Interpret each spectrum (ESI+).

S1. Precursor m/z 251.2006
strong (>30%): 57.070 [C4H9+] 67.055 [C5H7+] 81.070 [C6H9+] 85.065 [C5H9O+] 95.086 [C7H11+] 97.065 [C6H9O+] 109.101 [C8H13+] 121.101 123.117 [C9H15+] 251.201 [C16H27O2+ precursor]
medium (5-30%): 55.018 [C3H3O+] 55.055 [C4H7+] 69.070 [C5H9+] 71.049 [C4H7O+] 79.054 [C6H7+] 83.049 [C5H7O+] 83.086 [C6H11+] 91.054 [C7H7+] 93.070 [C7H9+] 107.086 [C8H11+] 113.096 [C7H13O+] 119.085 [C9H11+] 127.075 [C7H11O2+] 131.085 133.101 135.117 137.132 [C10H17+] 145.101 147.117 149.096 [C10H13O+] 149.133 [C11H17+] 151.112 [C10H15O+] 159.117 163.112 [C11H15O+ (C5H12O lost)] 215.179 [C16H23+ (2 H2O lost)] 233.190 [C16H25O+ (H2O lost)]
Assignment: The ion is C16H27O2+. Observed at 427 s.

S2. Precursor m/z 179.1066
strong (>30%): 67.055 [C5H7+] 79.054 [C6H7+] 81.070 [C6H9+ (C5H6O2 lost)] 91.054 [C7H7+ (C4H8O2 lost)] 93.070 [C7H9+ (C4H6O2 lost)] 95.086 [C7H11+ (C4H4O2 lost)] 105.070 [C8H9+ (C3H6O2 lost)] 107.086 [C8H11+ (C3H4O2 lost)] 119.086 [C9H11+ (C2H4O2 lost)] 133.101 161.133 179.107 [C11H15O2+ precursor]
medium (5-30%): 55.018 [C3H3O+] 55.055 [C4H7+] 69.070 [C5H9+] 81.034 [C5H5O+ (C6H10O lost)] 83.049 [C5H7O+ (C6H8O lost)] 83.086 [C6H11+ (C5H4O2 lost)] 85.065 [C5H9O+ (C6H6O lost)] 95.049 [C6H7O+ (C5H8O lost)] 97.065 [C6H9O+ (C5H6O lost)] 97.101 [C7H13+ (C4H2O2 lost)] 109.029 [C6H5O2+ (C5H10 lost)] 109.065 [C7H9O+ (C4H6O lost)] 109.101 [C8H13+ (C3H2O2 lost)] 117.070 [C9H9+ (C2H6O2 lost)] 121.101 123.044 [C7H7O2+ (C4H8 lost)] 123.080 [C8H11O+ (C3H4O lost)] 123.117 [C9H15+ (C2O2 lost)] 133.065 [C9H9O+ (C2H6O lost)] 135.117 137.096 [C9H13O+ (C2H2O lost)] 143.086 [C11H11+ (2 H2O lost)] 151.112 [C10H15O+ (CO lost)] 161.096 [C11H13O+ (H2O lost)]
Assignment: The ion is C11H15O2+. Observed at 429 s.

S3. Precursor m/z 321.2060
strong (>30%): 79.054 [C6H7+] 143.070 [C7H11O3+] 243.174 [C17H23O+ (C2H6O3 lost)] 289.180 [C18H25O3+ (CH4O lost)]
medium (5-30%): 55.018 [C3H3O+] 55.055 [C4H7+] 69.070 [C5H9+] 81.070 [C6H9+] 97.065 [C6H9O+] 107.049 [C7H7O+] 111.080 [C7H11O+] 125.060 [C7H9O2+] 125.096 [C8H13O+] 173.096 [C12H13O+] 175.097 [C8H15O4+] 191.106 [C12H15O2+]
weak (<5%): 67.055 [C5H7+] 81.034 91.054 [C7H7+] 95.049 95.086 97.101 119.086 [C9H11+] 131.086 145.101 147.081 157.086 [C8H13O3+] 159.081 165.127 177.091 187.112 215.179 261.185 271.169 293.211 321.206 [C19H29O4+ precursor]
Assignment: Likely formula C19H28O4 ([M+H]+, ion C19H29O4+). Observed at 430 s.

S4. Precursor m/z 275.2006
strong (>30%): 105.070 [C8H9+] 133.101 275.201 [C18H27O2+ precursor]
medium (5-30%): 55.055 [C4H7+] 67.055 [C5H7+] 69.070 [C5H9+] 79.054 [C6H7+] 81.070 [C6H9+] 83.086 [C6H11+] 91.054 [C7H7+] 93.070 [C7H9+] 95.086 [C7H11+] 107.049 [C7H7O+] 107.086 [C8H11+] 109.065 [C7H9O+] 109.101 [C8H13+] 117.070 [C9H9+] 119.086 [C9H11+] 121.101 125.096 [C8H13O+] 131.085 145.101 147.117 149.096 [C10H13O+] 159.117 161.133 [C12H17+] 173.132 [C13H17+] 219.174 [C15H23O+ (C3H4O lost)] 229.195 [C17H25+ (CH2O2 lost)] 257.190 [C18H25O+ (H2O lost)]
weak (<5%): 97.065 [C6H9O+] 135.080 [C9H11O+] 135.117 163.112 [C11H15O+] 177.127 [C12H17O+ (C6H10O lost)] 239.179 [C18H23+ (2 H2O lost)]
Assignment: The ion is C18H27O2+. Likely class: Fatty Acyls. Observed at 432 s.

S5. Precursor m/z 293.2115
strong (>30%): 67.055 [C5H7+] 81.070 [C6H9+] 95.086 [C7H11+] 109.101 [C8H13+] 293.210 [C18H29O3+ precursor]
medium (5-30%): 55.055 [C4H7+] 69.070 [C5H9+] 79.054 [C6H7+] 83.086 [C6H11+] 91.054 [C7H7+] 93.070 [C7H9+] 95.049 [C6H7O+] 97.101 [C7H13+] 105.070 [C8H9+] 107.085 [C8H11+] 119.085 [C9H11+] 121.101 123.117 [C9H15+] 131.085 133.101 135.117 137.132 [C10H17+] 145.101 147.117 149.096 [C10H13O+] 149.133 [C11H17+] 151.148 [C11H19+] 159.117 161.133 [C12H17+] 163.112 [C11H15O+] 163.148 [C12H19+] 173.132 [C13H17+] 177.127 [C12H17O+] 187.148 [C14H19+] 243.211 261.221
Assignment: The ion is C18H29O3+. Likely class: Fatty Acyls. Observed at 432 s.

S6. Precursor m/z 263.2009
strong (>30%): 67.055 [C5H7+] 79.054 [C6H7+] 81.070 [C6H9+] 93.070 [C7H9+] 95.086 [C7H11+] 107.086 [C8H11+] 119.086 [C9H11+] 121.101 133.101 147.117 217.195 [C16H25+ (CH2O2 lost)] 263.201 [C17H27O2+ precursor]
medium (5-30%): 55.055 [C4H7+] 57.070 [C4H9+] 69.070 [C5H9+] 81.034 [C5H5O+] 83.086 [C6H11+] 91.054 [C7H7+] 95.049 [C6H7O+] 105.070 [C8H9+] 109.101 [C8H13+] 123.117 [C9H15+] 131.085 135.117 137.096 [C9H13O+] 145.101 149.097 [C10H13O+] 149.133 [C11H17+] 151.112 [C10H15O+] 157.101 161.133 [C12H17+] 171.117 175.112 [C12H15O+ (C5H12O lost)] 227.179 [C17H23+ (2 H2O lost)] 245.191 [C17H25O+ (H2O lost)] 245.222
Assignment: The ion is C17H27O2+. Observed at 437 s.

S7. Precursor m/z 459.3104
strong (>30%): 69.070 [C5H9+] 81.070 [C6H9+] 83.086 [C6H11+] 93.070 [C7H9+] 95.086 [C7H11+] 107.086 [C8H11+] 109.101 [C8H13+] 121.101 123.117 [C9H15+] 133.101 135.117 147.117 153.091 [C9H13O2+] 191.179 [C14H23+]
medium (5-30%): 55.055 [C4H7+] 57.070 [C4H9+] 67.055 [C5H7+] 97.101 [C7H13+] 105.070 [C8H9+] 119.085 [C9H11+] 137.132 [C10H17+] 145.101 149.133 [C11H17+] 159.117 161.132 [C12H17+] 163.148 [C12H19+] 165.091 [C10H13O2+] 175.148 [C13H19+] 189.164 [C14H21+] 191.106 [C12H15O2+] 201.164 [C15H21+] 203.180 [C15H23+] 271.169 [C18H23O2+] 299.164 [C19H23O3+] 317.176 [C19H25O4+] 381.278
Assignment: The ion is C28H43O5+. Observed at 437 s.

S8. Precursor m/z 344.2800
strong (>30%): 81.070 [C6H9+] 83.086 [C6H11+] 93.070 [C7H9+] 95.085 [C7H11+] 111.080 [C7H11O+] 125.096 [C8H13O+] 139.075 [C8H11O2+] 149.133 [C11H17+] 153.091 [C9H13O2+] 157.086 [C8H13O3+] 189.112 [C9H17O4+] 277.217 [C18H29O2+ (CH9NO2 lost)]
medium (5-30%): 55.055 [C4H7+] 67.055 [C5H7+] 69.070 [C5H9+] 79.054 [C6H7+] 95.049 [C6H7O+] 97.065 [C6H9O+] 97.101 [C7H13+] 107.086 [C8H11+] 109.101 [C8H13+] 121.065 [C8H9O+] 121.101 123.080 [C8H11O+] 123.117 [C9H15+] 133.101 135.080 [C9H11O+] 135.117 141.091 [C8H13O2+] 143.106 [C8H15O2+] 161.133 [C12H17+] 167.143 [C11H19O+] 231.211 [C17H27+] 249.221 [C17H29O+ (C2H9NO3 lost)] 295.227 [C18H31O3+ (CH7NO lost)] 309.243 [C19H33O3+ (H2O + NH3 lost)]
Assignment: The ion is C19H38NO4+. Observed at 440 s.

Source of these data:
Source given for the study: environmental samples
Acquired on: Q Exactive
Study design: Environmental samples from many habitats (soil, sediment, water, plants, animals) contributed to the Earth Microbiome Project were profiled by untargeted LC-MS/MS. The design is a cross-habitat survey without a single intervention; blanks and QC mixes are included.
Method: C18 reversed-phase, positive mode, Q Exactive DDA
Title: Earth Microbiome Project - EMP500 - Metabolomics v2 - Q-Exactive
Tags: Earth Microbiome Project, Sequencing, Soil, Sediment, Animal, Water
